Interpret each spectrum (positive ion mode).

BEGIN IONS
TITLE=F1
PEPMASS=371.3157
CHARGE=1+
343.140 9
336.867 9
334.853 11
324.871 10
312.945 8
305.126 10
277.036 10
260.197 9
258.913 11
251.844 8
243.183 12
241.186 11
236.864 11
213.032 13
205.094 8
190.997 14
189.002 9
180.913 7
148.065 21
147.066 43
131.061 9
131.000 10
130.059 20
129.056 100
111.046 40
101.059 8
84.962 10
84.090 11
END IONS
Ion formula C22H43O4+; adduct and structure open. Confidence 0.98. RT 1.5 min.
Peak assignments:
  111.046 = C6H7O2+
  129.056 = C6H9O3+
  147.066 = C6H11O4+

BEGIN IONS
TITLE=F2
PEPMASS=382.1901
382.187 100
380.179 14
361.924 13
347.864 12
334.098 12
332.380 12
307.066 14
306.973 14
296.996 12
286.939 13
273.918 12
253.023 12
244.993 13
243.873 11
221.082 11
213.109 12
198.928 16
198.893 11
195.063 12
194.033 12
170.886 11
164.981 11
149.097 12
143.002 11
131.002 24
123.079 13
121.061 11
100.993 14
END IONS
No confident match or formula. RT 4.6 min.

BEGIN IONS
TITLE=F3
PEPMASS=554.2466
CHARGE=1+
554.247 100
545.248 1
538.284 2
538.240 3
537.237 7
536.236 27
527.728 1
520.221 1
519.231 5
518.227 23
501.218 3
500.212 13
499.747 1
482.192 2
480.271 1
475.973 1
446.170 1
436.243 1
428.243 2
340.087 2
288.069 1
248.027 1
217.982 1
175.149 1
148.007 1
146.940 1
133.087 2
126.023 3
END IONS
Level 4: C27H34FN7O3P+. RT 5.2 min.
Peak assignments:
  175.149 = C13H19+
  554.247 = precursor

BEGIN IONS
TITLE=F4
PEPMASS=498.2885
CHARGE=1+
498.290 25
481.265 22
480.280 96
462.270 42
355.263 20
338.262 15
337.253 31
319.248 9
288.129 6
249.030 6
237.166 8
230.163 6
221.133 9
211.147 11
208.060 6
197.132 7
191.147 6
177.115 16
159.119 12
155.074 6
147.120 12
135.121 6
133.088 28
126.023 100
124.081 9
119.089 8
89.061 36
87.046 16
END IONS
Ion formula C26H44NO6S+; adduct and structure open. Class: Steroids and steroid derivatives. Confidence 1.00. RT 5.3 min.
Peak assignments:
  87.046 = C4H7O2+
  119.089 = C6H15S+
  126.023 = C2H8NO3S+
  159.119 = C12H15+
  191.147 = C10H23OS+
  237.166 = C18H21+
  288.129 = C13H22NO4S+
  319.248 = C21H35S+
  338.262 = C24H34O+•
  462.270 = C26H40NO4S+ loss of 2 H2O
  480.280 = C26H42NO5S+ loss of H2O
  481.265 = C26H41O6S+ loss of NH3
  498.290 = precursor

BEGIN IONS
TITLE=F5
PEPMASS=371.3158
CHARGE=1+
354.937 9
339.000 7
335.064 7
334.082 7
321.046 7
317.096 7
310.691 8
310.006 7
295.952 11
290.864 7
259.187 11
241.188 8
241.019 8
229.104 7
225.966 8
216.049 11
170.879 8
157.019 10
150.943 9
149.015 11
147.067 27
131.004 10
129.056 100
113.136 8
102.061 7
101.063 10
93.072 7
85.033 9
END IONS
Ion formula C22H43O4+; adduct and structure open. Confidence 0.98. RT 5.5 min.
Peak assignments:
  93.072 = C7H9+
  129.056 = C6H9O3+
  147.067 = C6H11O4+

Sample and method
Sample origin: Mus musculus
Mass spectrometer: maXis 4G
Preparation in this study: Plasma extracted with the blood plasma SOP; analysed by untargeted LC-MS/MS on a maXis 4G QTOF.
Group: germ-free mouse
Project: Nobel twin study blood plasma
MassIVE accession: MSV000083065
